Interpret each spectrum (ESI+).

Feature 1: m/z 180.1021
55.934 | 45; 56.964 | 25; 67.054 | 38; 79.054 | 75 [C6H7+ (C4H7NO2 lost)]; 80.049 | 42 [C5H6N+ (C5H8O2 lost)]; 91.054 | 198 [C7H7+ (C3H7NO2 lost)]; 92.049 | 25; 93.070 | 423 [C7H9+ (C3H5NO2 lost)]; 95.049 | 62 [C6H7O+ (C4H7NO lost)]; 103.054 | 78 [C8H7+ (C2H7NO2 lost)]; 105.057 | 27; 105.069 | 59 [C8H9+ (C2H5NO2 lost)]; 107.086 | 46 [C8H11+ (C2H3NO2 lost)]; 117.070 | 37; 118.065 | 29; 120.081 | 1000 [C8H10N+ (C2H4O2 lost)]; 121.065 | 62 [C8H9O+ (C2H5NO lost)]; 126.863 | 25; 132.080 | 27; 133.065 | 22; 134.096 | 105 [C9H12N+ (CH2O2 lost)]; 144.081 | 49 [C10H10N+ (2 H2O lost)]; 152.071 | 50 [C8H10NO2+ (C2H4 lost)]; 159.871 | 24; 162.091 | 565 [C10H12NO+ (H2O lost)]; 174.984 | 23; 180.102 | 301 [precursor]
Ion C10H14NO2+, likely [M+H]+ of C10H13NO2; structure open. RT = 4.1 min

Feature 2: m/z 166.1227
79.054 | 42 [C6H7+ (C4H9NO lost)]; 80.050 | 77 [C5H6N+ (C5H10O lost)]; 81.045 | 97; 82.065 | 55 [C5H8N+ (C5H8O lost)]; 83.941 | 56; 91.055 | 51 [C7H7+ (C3H9NO lost)]; 94.066 | 94 [C6H8N+ (C4H8O lost)]; 95.049 | 43 [C6H7O+ (C4H9N lost)]; 103.055 | 83 [C8H7+ (C2H9NO lost)]; 107.073 | 50 [C7H9N+•]; 109.089 | 83; 110.060 | 46 [C6H8NO+ (C4H8 lost)]; 110.097 | 89 [C7H12N+ (C3H4O lost)]; 119.953 | 42; 119.963 | 106; 120.081 | 415 [C8H10N+ (C2H6O lost)]; 136.076 | 97 [C8H10NO+ (C2H6 lost)]; 137.084 | 103 [C8H11NO+•]; 142.978 | 54; 148.040 | 65; 148.113 | 241; 164.108 | 60; 166.124 | 1000 [precursor]
Ion formula C10H16NO+; adduct and structure open. RT = 4.2 min

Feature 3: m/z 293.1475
70.065 | 26; 86.060 | 335 [C4H8NO+]; 100.039 | 25; 120.080 | 50 [C8H10N+ (C5H12NNaO4 lost)]; 138.052 | 934 [C5H9NNaO2+ (C8H13NO2 lost)]; 178.085 | 20; 196.094 | 1000 [C8H15NNaO3+ (C5H7NO lost)]; 280.127 | 17; 293.148 | 382 [precursor]
Ion C13H22N2NaO4+, likely [M+Na]+ of C13H22N2O4; structure open. RT = 4.2 min

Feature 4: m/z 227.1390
55.054 | 41; 58.065 | 37 [C3H8N+ (C8H11NO3 lost)]; 62.959 | 26; 68.049 | 386 [C4H6N+ (C7H13NO3 lost)]; 69.069 | 34 [C5H9+ (C6H10N2O3 lost)]; 70.065 | 133 [C4H8N+ (C7H11NO3 lost)]; 72.044 | 58 [C3H6NO+ (C8H13NO2 lost)]; 80.049 | 24 [C5H6N+ (C6H13NO3 lost)]; 81.070 | 28 [C6H9+ (C5H10N2O3 lost)]; 84.912 | 24; 86.060 | 734 [C4H8NO+ (C7H11NO2 lost)]; 86.096 | 1000 [C5H12N+ (C6H7NO3 lost)]; 90.909 | 27; 91.054 | 25; 100.112 | 50; 114.055 | 218 [C5H8NO2+ (C6H11NO lost)]; 114.091 | 56 [C6H12NO+ (C5H7NO2 lost)]; 121.065 | 27; 124.112 | 27 [C8H14N+ (C3H5NO3 lost)]; 136.112 | 43 [C9H14N+ (C2H5NO3 lost)]; 152.986 | 40; 153.139 | 70 [C9H17N2+ (C2H2O3 lost)]; 227.139 | 86 [precursor]
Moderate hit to cyclo(L-Leu-L-4-Hyp), CC(C)CC1NC(=O)C2CC(O)CN2C1=O; C11H18N2O3 as [M+H]+. The formula is firmer than the structure. RT = 4.2 min

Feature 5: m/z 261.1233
65.038 | 25; 68.049 | 222 [C4H6N+ (C10H11NO3 lost)]; 69.069 | 28; 70.065 | 412 [C4H8N+ (C10H9NO3 lost)]; 84.044 | 101 [C4H6NO+ (C10H11NO2 lost)]; 86.060 | 351 [C4H8NO+ (C10H9NO2 lost)]; 86.096 | 232 [C5H12N+ (C9H5NO3 lost)]; 91.054 | 46 [C7H7+ (C7H10N2O3 lost)]; 98.060 | 136 [C5H8NO+ (C9H9NO2 lost)]; 107.049 | 180 [C7H7O+ (C7H10N2O2 lost)]; 113.071 | 55 [C5H9N2O+ (C9H8O2 lost)]; 114.055 | 147 [C5H8NO2+ (C9H9NO lost)]; 119.049 | 49 [C8H7O+ (C6H10N2O2 lost)]; 120.081 | 1000 [C8H10N+ (C6H7NO3 lost)]; 132.101 | 36; 136.076 | 315 [C8H10NO+ (C6H7NO2 lost)]; 155.081 | 51 [C7H11N2O2+ (C7H6O lost)]; 163.014 | 33; 170.069 | 38; 170.096 | 30; 205.840 | 26; 223.140 | 29; 261.124 | 95 [precursor]
Ion C14H17N2O3+, likely [M+H]+ of C14H16N2O3; structure open. RT = 4.3 min.
Ranked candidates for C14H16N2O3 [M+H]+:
cyclo(Phe-4-Hyp), O=C1C(Cc2ccccc2)N=C(O)C2CC(O)CN12, p=0.30
cyclo(tyrosyl-prolyl), O=C1NC(Cc2ccc(O)cc2)C(=O)N2CCCC12, p=0.27
cyclo(-L-Phe-D-6-Hyp), O=C1C(Cc2ccccc2)N=C(O)C2(O)CCCN12, p=0.09
O=C1NC(Cc2ccccc2)C(=O)N2CCC(O)C12, p=0.03
none of these, p=0.31

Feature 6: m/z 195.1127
55.934 | 92; 70.065 | 553 [C4H8N+ (C6H7NO2 lost)]; 80.049 | 82 [C5H6N+ (C5H9NO2 lost)]; 82.065 | 62 [C5H8N+ (C5H7NO2 lost)]; 89.059 | 71; 98.060 | 218 [C5H8NO+ (C5H7NO lost)]; 108.845 | 49; 121.076 | 67 [C7H9N2+ (C3H6O2 lost)]; 122.084 | 78; 123.091 | 404 [C7H11N2+ (C3H4O2 lost)]; 125.071 | 153 [C6H9N2O+ (C4H6O lost)]; 136.047 | 57; 136.111 | 54 [C9H14N+ (CHNO2 lost)]; 138.067 | 59; 149.107 | 1000 [C9H13N2+ (CH2O2 lost)]; 151.859 | 55; 177.102 | 123 [C10H13N2O+ (H2O lost)]; 195.113 | 160 [precursor]
Ion formula C10H15N2O2+; adduct and structure open. RT = 4.3 min

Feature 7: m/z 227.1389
55.054 | 72; 58.065 | 34 [C3H8N+ (C8H11NO3 lost)]; 67.054 | 31 [C5H7+ (C6H12N2O3 lost)]; 68.050 | 398 [C4H6N+ (C7H13NO3 lost)]; 69.070 | 88 [C5H9+ (C6H10N2O3 lost)]; 70.065 | 141 [C4H8N+ (C7H11NO3 lost)]; 72.044 | 66 [C3H6NO+ (C8H13NO2 lost)]; 80.049 | 38 [C5H6N+ (C6H13NO3 lost)]; 81.070 | 48 [C6H9+ (C5H10N2O3 lost)]; 84.045 | 35; 86.060 | 641 [C4H8NO+ (C7H11NO2 lost)]; 86.097 | 1000 [C5H12N+ (C6H7NO3 lost)]; 98.955 | 34; 100.112 | 30; 107.085 | 26 [C8H11+ (C3H8N2O3 lost)]; 114.055 | 179 [C5H8NO2+ (C6H11NO lost)]; 114.092 | 47 [C6H12NO+ (C5H7NO2 lost)]; 116.967 | 216; 121.065 | 26; 124.112 | 29 [C8H14N+ (C3H5NO3 lost)]; 136.113 | 33 [C9H14N+ (C2H5NO3 lost)]; 144.192 | 26; 153.139 | 56 [C9H17N2+ (C2H2O3 lost)]; 158.977 | 45; 181.135 | 34; 199.146 | 38; 227.141 | 129 [precursor]
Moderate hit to cyclo(L-Leu-L-4-Hyp), CC(C)CC1NC(=O)C2CC(O)CN2C1=O; C11H18N2O3 as [M+H]+. The formula is firmer than the structure. RT = 4.3 min

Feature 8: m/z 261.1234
68.050 | 181 [C4H6N+ (C10H11NO3 lost)]; 70.065 | 453 [C4H8N+ (C10H9NO3 lost)]; 84.045 | 123 [C4H6NO+ (C10H11NO2 lost)]; 86.060 | 378 [C4H8NO+ (C10H9NO2 lost)]; 86.097 | 156 [C5H12N+ (C9H5NO3 lost)]; 91.055 | 33; 98.061 | 128 [C5H8NO+ (C9H9NO2 lost)]; 107.050 | 157 [C7H7O+ (C7H10N2O2 lost)]; 114.056 | 143 [C5H8NO2+ (C9H9NO lost)]; 119.049 | 27; 120.081 | 1000 [C8H10N+ (C6H7NO3 lost)]; 132.103 | 47; 136.076 | 309 [C8H10NO+ (C6H7NO2 lost)]; 155.082 | 50 [C7H11N2O2+ (C7H6O lost)]; 170.097 | 45 [C12H12N+ (C2H5NO3 lost)]; 261.126 | 85 [precursor]
Ion C14H17N2O3+, likely [M+H]+ of C14H16N2O3; structure open. Likely class: Carboxylic acids and derivatives. RT = 4.5 min.
Ranked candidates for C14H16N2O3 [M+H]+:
cyclo(Phe-4-Hyp), O=C1C(Cc2ccccc2)N=C(O)C2CC(O)CN12, p=0.30
cyclo(tyrosyl-prolyl), O=C1NC(Cc2ccc(O)cc2)C(=O)N2CCCC12, p=0.27
cyclo(-L-Phe-D-6-Hyp), O=C1C(Cc2ccccc2)N=C(O)C2(O)CCCN12, p=0.09
O=C1NC(Cc2ccccc2)C(=O)N2CCC(O)C12, p=0.03
none of these, p=0.31

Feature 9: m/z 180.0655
55.934 | 23; 56.965 | 33; 62.890 | 13; 65.038 | 58 [C5H5+ (C4H5NO3 lost)]; 69.049 | 14; 72.937 | 13; 79.054 | 39; 92.049 | 123 [C6H6N+ (C3H4O3 lost)]; 106.065 | 44 [C7H8N+ (C2H2O3 lost)]; 107.049 | 17; 110.060 | 38; 134.060 | 29; 140.024 | 16; 152.070 | 1000 [C8H10NO2+ (CO lost)]; 169.077 | 15; 169.093 | 18; 169.809 | 13; 180.066 | 168 [precursor]
Ion C9H10NO3+, likely [M+H]+ of C9H9NO3; structure open. RT = 4.5 min.
Ranked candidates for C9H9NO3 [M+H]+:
5-acetyl-4-methylpyridine-2-carboxylic acid, CC(=O)c1cnc(C(=O)O)cc1C, p=0.11
none of these, p=0.89

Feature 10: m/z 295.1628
105.019 | 22; 120.080 | 20; 154.083 | 113 [C6H13NNaO2+ (C7H11NO2 lost)]; 163.084 | 19; 182.079 | 1000 [C7H13NNaO3+ (C6H11NO lost)]; 196.094 | 94 [C8H15NNaO3+ (C5H9NO lost)]; 203.095 | 20; 295.163 | 250 [precursor]
Ion C13H24N2NaO4+, likely [M+Na]+ of C13H24N2O4; structure open. RT = 4.5 min

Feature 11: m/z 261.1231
68.049 | 144 [C4H6N+ (C10H11NO3 lost)]; 70.065 | 354 [C4H8N+ (C10H9NO3 lost)]; 84.044 | 70 [C4H6NO+ (C10H11NO2 lost)]; 86.060 | 353 [C4H8NO+ (C10H9NO2 lost)]; 86.096 | 141 [C5H12N+ (C9H5NO3 lost)]; 91.054 | 39; 98.060 | 87 [C5H8NO+ (C9H9NO2 lost)]; 107.049 | 157 [C7H7O+ (C7H10N2O2 lost)]; 114.055 | 179 [C5H8NO2+ (C9H9NO lost)]; 120.081 | 1000 [C8H10N+ (C6H7NO3 lost)]; 136.076 | 291 [C8H10NO+ (C6H7NO2 lost)]; 155.082 | 36; 170.068 | 51; 250.115 | 28; 261.125 | 44 [precursor]
Ion formula C14H17N2O3+; adduct and structure open. RT = 4.6 min

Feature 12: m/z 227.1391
55.054 | 94; 58.065 | 44 [C3H8N+ (C8H11NO3 lost)]; 67.054 | 35 [C5H7+ (C6H12N2O3 lost)]; 68.049 | 387 [C4H6N+ (C7H13NO3 lost)]; 69.070 | 52 [C5H9+ (C6H10N2O3 lost)]; 70.065 | 120 [C4H8N+ (C7H11NO3 lost)]; 72.044 | 37 [C3H6NO+ (C8H13NO2 lost)]; 76.032 | 26; 79.054 | 51; 80.050 | 39 [C5H6N+ (C6H13NO3 lost)]; 81.070 | 34 [C6H9+ (C5H10N2O3 lost)]; 84.044 | 36; 86.060 | 627 [C4H8NO+ (C7H11NO2 lost)]; 86.096 | 1000 [C5H12N+ (C6H7NO3 lost)]; 93.070 | 37 [C7H9+ (C4H10N2O3 lost)]; 95.085 | 39; 100.112 | 38; 107.085 | 49 [C8H11+ (C3H8N2O3 lost)]; 114.055 | 208 [C5H8NO2+ (C6H11NO lost)]; 114.091 | 78 [C6H12NO+ (C5H7NO2 lost)]; 124.112 | 42 [C8H14N+ (C3H5NO3 lost)]; 125.095 | 24; 128.106 | 27 [C7H14NO+ (C4H5NO2 lost)]; 135.080 | 29; 136.112 | 66 [C9H14N+ (C2H5NO3 lost)]; 153.091 | 79; 153.138 | 86 [C9H17N2+ (C2H2O3 lost)]; 227.139 | 102 [precursor]
Formula C11H18N2O3, ion [M+H]+. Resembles cyclo(L-Leu-L-4-Hyp) (CC(C)CC1NC(=O)C2CC(O)CN2C1=O) but not peak for peak; possibly an isomer. RT = 4.6 min

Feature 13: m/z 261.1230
68.049 | 193 [C4H6N+ (C10H11NO3 lost)]; 70.065 | 415 [C4H8N+ (C10H9NO3 lost)]; 83.049 | 25; 84.044 | 75 [C4H6NO+ (C10H11NO2 lost)]; 86.060 | 339 [C4H8NO+ (C10H9NO2 lost)]; 86.096 | 119 [C5H12N+ (C9H5NO3 lost)]; 91.054 | 30; 98.060 | 104 [C5H8NO+ (C9H9NO2 lost)]; 107.049 | 166 [C7H7O+ (C7H10N2O2 lost)]; 114.055 | 145 [C5H8NO2+ (C9H9NO lost)]; 119.049 | 33; 120.081 | 1000 [C8H10N+ (C6H7NO3 lost)]; 125.091 | 26; 132.102 | 45; 134.096 | 312 [C9H12N+ (C5H5NO3 lost)]; 136.076 | 334 [C8H10NO+ (C6H7NO2 lost)]; 154.073 | 35; 155.082 | 74 [C7H11N2O2+ (C7H6O lost)]; 170.069 | 46; 213.876 | 28; 261.125 | 75 [precursor]
Ion C14H17N2O3+, likely [M+H]+ of C14H16N2O3; structure open. Likely class: Carboxylic acids and derivatives. RT = 4.7 min.
Ranked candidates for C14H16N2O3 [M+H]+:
cyclo(Phe-4-Hyp), O=C1C(Cc2ccccc2)N=C(O)C2CC(O)CN12, p=0.30
cyclo(tyrosyl-prolyl), O=C1NC(Cc2ccc(O)cc2)C(=O)N2CCCC12, p=0.27
cyclo(-L-Phe-D-6-Hyp), O=C1C(Cc2ccccc2)N=C(O)C2(O)CCCN12, p=0.09
O=C1NC(Cc2ccccc2)C(=O)N2CCC(O)C12, p=0.03
none of these, p=0.31

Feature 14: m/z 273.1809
72.080 | 1000 [C4H10N+]; 86.096 | 467 [C5H12N+ (C8H13NO4 lost)]; 114.091 | 408 [C6H12NO+ (C7H13NO3 lost)]; 115.147 | 41; 132.102 | 136 [C6H14NO2+ (C7H11NO2 lost)]; 135.849 | 37
Ion C13H25N2O4+, likely [M+H]+ of C13H24N2O4; structure open. Likely class: Carboxylic acids and derivatives. RT = 4.7 min

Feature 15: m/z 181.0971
56.049 | 28; 57.935 | 318; 68.013 | 122 [C3H2NO+ (C6H11NO lost)]; 68.049 | 76 [C4H6N+ (C5H7NO2 lost)]; 69.033 | 26; 69.070 | 36; 70.065 | 163 [C4H8N+ (C5H5NO2 lost)]; 70.942 | 35; 71.049 | 27; 79.054 | 57 [C6H7+ (C3H6N2O2 lost)]; 80.049 | 189 [C5H6N+ (C4H7NO2 lost)]; 81.057 | 57; 84.044 | 71 [C4H6NO+ (C5H7NO lost)]; 84.081 | 47 [C5H10N+ (C4H3NO2 lost)]; 86.096 | 60; 91.054 | 28; 94.029 | 39; 94.065 | 42 [C6H8N+ (C3H5NO2 lost)]; 95.060 | 127 [C5H7N2+ (C4H6O2 lost)]; 96.044 | 36; 96.080 | 1000 [C6H10N+ (C3H3NO2 lost)]; 97.052 | 29; 98.961 | 169; 108.081 | 25; 111.055 | 63 [C5H7N2O+ (C4H6O lost)]; 111.968 | 40; 112.075 | 58 [C6H10NO+ (C3H3NO lost)]; 116.972 | 495; 123.055 | 32; 124.063 | 136 [C6H8N2O+•]; 125.070 | 53 [C6H9N2O+ (C3H4O lost)]; 135.090 | 24; 136.112 | 101; 137.071 | 27; 139.988 | 45; 181.097 | 775 [precursor]
Ion formula C9H13N2O2+; adduct and structure open. RT = 4.7 min

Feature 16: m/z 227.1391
57.070 | 24; 58.065 | 26 [C3H8N+ (C8H11NO3 lost)]; 67.054 | 26 [C5H7+ (C6H12N2O3 lost)]; 68.049 | 346 [C4H6N+ (C7H13NO3 lost)]; 69.070 | 54 [C5H9+ (C6H10N2O3 lost)]; 70.065 | 104 [C4H8N+ (C7H11NO3 lost)]; 72.044 | 45 [C3H6NO+ (C8H13NO2 lost)]; 80.049 | 29 [C5H6N+ (C6H13NO3 lost)]; 81.070 | 30 [C6H9+ (C5H10N2O3 lost)]; 86.060 | 584 [C4H8NO+ (C7H11NO2 lost)]; 86.096 | 1000 [C5H12N+ (C6H7NO3 lost)]; 89.019 | 24; 100.112 | 27; 107.971 | 22; 108.947 | 22; 113.071 | 26; 114.055 | 192 [C5H8NO2+ (C6H11NO lost)]; 114.091 | 51 [C6H12NO+ (C5H7NO2 lost)]; 124.112 | 22 [C8H14N+ (C3H5NO3 lost)]; 136.112 | 61 [C9H14N+ (C2H5NO3 lost)]; 153.138 | 58 [C9H17N2+ (C2H2O3 lost)]; 161.821 | 24; 181.133 | 32 [C10H17N2O+ (CH2O2 lost)]; 199.143 | 35 [C10H19N2O2+ (CO lost)]; 227.138 | 138 [precursor]
Tentative: cyclo(L-Leu-L-4-Hyp) (C11H18N2O3, [M+H]+), CC(C)CC1NC(=O)C2CC(O)CN2C1=O, or a close isomer. RT = 4.8 min

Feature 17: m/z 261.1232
65.039 | 24; 68.049 | 162 [C4H6N+ (C10H11NO3 lost)]; 70.065 | 424 [C4H8N+ (C10H9NO3 lost)]; 83.048 | 27; 84.044 | 55 [C4H6NO+ (C10H11NO2 lost)]; 86.060 | 321 [C4H8NO+ (C10H9NO2 lost)]; 86.096 | 122 [C5H12N+ (C9H5NO3 lost)]; 91.054 | 39; 98.060 | 110 [C5H8NO+ (C9H9NO2 lost)]; 107.049 | 215 [C7H7O+ (C7H10N2O2 lost)]; 114.055 | 140 [C5H8NO2+ (C9H9NO lost)]; 120.081 | 1000 [C8H10N+ (C6H7NO3 lost)]; 136.076 | 266 [C8H10NO+ (C6H7NO2 lost)]; 150.087 | 29; 155.082 | 57 [C7H11N2O2+ (C7H6O lost)]; 170.069 | 54; 261.126 | 44
Ion formula C14H17N2O3+; adduct and structure open. Likely class: Carboxylic acids and derivatives. RT = 4.8 min

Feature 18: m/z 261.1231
68.049 | 177 [C4H6N+ (C10H11NO3 lost)]; 70.065 | 468 [C4H8N+ (C10H9NO3 lost)]; 74.100 | 28; 75.929 | 31; 84.044 | 52 [C4H6NO+ (C10H11NO2 lost)]; 86.060 | 330 [C4H8NO+ (C10H9NO2 lost)]; 86.096 | 119 [C5H12N+ (C9H5NO3 lost)]; 91.054 | 34; 98.060 | 89 [C5H8NO+ (C9H9NO2 lost)]; 107.049 | 172 [C7H7O+ (C7H10N2O2 lost)]; 113.071 | 44 [C5H9N2O+ (C9H8O2 lost)]; 114.055 | 168 [C5H8NO2+ (C9H9NO lost)]; 120.081 | 1000 [C8H10N+ (C6H7NO3 lost)]; 136.076 | 323 [C8H10NO+ (C6H7NO2 lost)]; 146.876 | 25; 147.044 | 34; 155.081 | 42 [C7H11N2O2+ (C7H6O lost)]; 170.069 | 52; 261.125 | 65 [precursor]
Ion formula C14H17N2O3+; adduct and structure open. RT = 4.8 min

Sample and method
Species: Amycolatopsis japonicum
MS platform: Orbitrap ID-X
Preparation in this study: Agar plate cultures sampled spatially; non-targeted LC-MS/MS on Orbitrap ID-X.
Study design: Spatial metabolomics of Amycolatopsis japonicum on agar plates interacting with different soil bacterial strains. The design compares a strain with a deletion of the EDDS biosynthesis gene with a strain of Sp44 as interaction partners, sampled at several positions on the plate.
This injection: setting: agar plate
Title: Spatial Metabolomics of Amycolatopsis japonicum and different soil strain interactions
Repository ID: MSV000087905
